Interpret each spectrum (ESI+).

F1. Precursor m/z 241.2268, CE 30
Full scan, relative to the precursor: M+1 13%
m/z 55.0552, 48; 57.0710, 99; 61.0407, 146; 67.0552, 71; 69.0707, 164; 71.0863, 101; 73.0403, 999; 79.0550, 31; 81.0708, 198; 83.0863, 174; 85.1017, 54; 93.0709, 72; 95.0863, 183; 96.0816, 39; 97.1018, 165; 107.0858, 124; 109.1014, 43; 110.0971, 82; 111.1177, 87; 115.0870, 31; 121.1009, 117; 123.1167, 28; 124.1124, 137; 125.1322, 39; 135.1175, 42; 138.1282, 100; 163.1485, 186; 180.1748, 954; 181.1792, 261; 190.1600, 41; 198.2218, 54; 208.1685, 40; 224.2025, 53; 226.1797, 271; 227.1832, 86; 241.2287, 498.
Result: C14H29N2O+; most likely C14H28N2O as [M+H]+. No structure assigned. Estimated probability 0.75. Observed at 12.8 min.
Annotated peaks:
55.0552: C4H7+
57.0710: C4H9+
67.0552: C5H7+
69.0707: C5H9+
71.0863: C5H11+
73.0403: C2H5N2O+
81.0708: C6H9+
83.0863: C6H11+
85.1017: C6H13+
93.0709: C7H9+
95.0863: C7H11+
97.1018: C7H13+
107.0858: C8H11+
109.1014: C8H13+
110.0971: C7H12N+
111.1177: C8H15+
121.1009: C9H13+
124.1124: C8H14N+
138.1282: C9H16N+
163.1485: C12H19+
180.1748: C12H22N+
198.2218: C13H28N+
224.2025: C14H26NO+
241.2287: C14H29N2O+ (precursor)

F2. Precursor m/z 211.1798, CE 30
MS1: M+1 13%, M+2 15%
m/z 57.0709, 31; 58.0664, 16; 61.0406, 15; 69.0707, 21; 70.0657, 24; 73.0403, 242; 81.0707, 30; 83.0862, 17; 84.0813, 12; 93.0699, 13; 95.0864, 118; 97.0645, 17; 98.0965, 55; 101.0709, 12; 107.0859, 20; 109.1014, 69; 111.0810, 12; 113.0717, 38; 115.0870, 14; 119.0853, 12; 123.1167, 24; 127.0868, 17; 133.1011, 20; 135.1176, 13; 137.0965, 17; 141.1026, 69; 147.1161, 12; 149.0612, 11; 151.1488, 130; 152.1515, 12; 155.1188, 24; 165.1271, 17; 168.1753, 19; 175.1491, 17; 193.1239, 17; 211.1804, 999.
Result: C12H23N2O+; most likely C12H22N2O as [M+H]+. No structure assigned. Estimated probability 0.91. Observed at 12.8 min.
Annotated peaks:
57.0709: C4H9+
69.0707: C5H9+
70.0657: C4H8N+
73.0403: C2H5N2O+
81.0707: C6H9+
83.0862: C6H11+
84.0813: C5H10N+
93.0699: C7H9+
95.0864: C7H11+
97.0645: C6H9O+
98.0965: C6H12N+
101.0709: C4H9N2O+
107.0859: C8H11+
109.1014: C8H13+
111.0810: C7H11O+
113.0717: C5H9N2O+
115.0870: C5H11N2O+
119.0853: C9H11+
123.1167: C9H15+
127.0868: C6H11N2O+
133.1011: C10H13+
135.1176: C10H15+
137.0965: C9H13O+
141.1026: C7H13N2O+
151.1488: C11H19+
155.1188: C8H15N2O+
165.1271: C11H17O+
168.1753: C11H22N+
211.1804: C12H23N2O+ (precursor)

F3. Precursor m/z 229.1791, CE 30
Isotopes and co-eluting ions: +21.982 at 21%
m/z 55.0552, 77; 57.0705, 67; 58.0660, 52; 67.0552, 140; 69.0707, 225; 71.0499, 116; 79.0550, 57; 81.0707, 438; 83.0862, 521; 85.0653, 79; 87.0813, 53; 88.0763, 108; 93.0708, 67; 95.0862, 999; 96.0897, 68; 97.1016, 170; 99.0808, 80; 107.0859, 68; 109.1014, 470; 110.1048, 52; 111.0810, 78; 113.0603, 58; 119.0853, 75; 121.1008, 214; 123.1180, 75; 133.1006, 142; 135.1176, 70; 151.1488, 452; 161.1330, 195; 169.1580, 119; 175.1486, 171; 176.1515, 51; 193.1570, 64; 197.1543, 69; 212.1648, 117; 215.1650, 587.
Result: C13H25O3+; most likely C13H24O3 as [M+H]+. No structure assigned. Likely class: Fatty Acyls. Estimated probability 0.96. Observed at 13.0 min.
Annotated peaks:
55.0552: C4H7+
57.0705: C4H9+
67.0552: C5H7+
69.0707: C5H9+
71.0499: C4H7O+
79.0550: C6H7+
81.0707: C6H9+
83.0862: C6H11+
85.0653: C5H9O+
87.0813: C5H11O+
93.0708: C7H9+
95.0862: C7H11+
97.1016: C7H13+
99.0808: C6H11O+
107.0859: C8H11+
109.1014: C8H13+
111.0810: C7H11O+
113.0603: C6H9O2+
119.0853: C9H11+
121.1008: C9H13+
123.1180: C9H15+
135.1176: C10H15+
151.1488: C11H19+
161.1330: C12H17+
175.1486: C13H19+
197.1543: C12H21O2+
215.1650: C12H23O3+

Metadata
Organism or sample type: Homo sapiens
Instrument: Agilent 6545 QTOF
Preparation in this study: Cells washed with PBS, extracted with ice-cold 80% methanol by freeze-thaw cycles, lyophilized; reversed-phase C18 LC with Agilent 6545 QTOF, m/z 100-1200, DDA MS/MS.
Run details: strain: MDA-MB-231; genotype: KDM2B knockdown (shKDM2B); material: breast cancer cells; extract: 80% methanol; chromatography: Reversed phase; Agilent InfityLab Poroshell 120 SB-C18 (100 x 2.1mm, 2.7um)
Title: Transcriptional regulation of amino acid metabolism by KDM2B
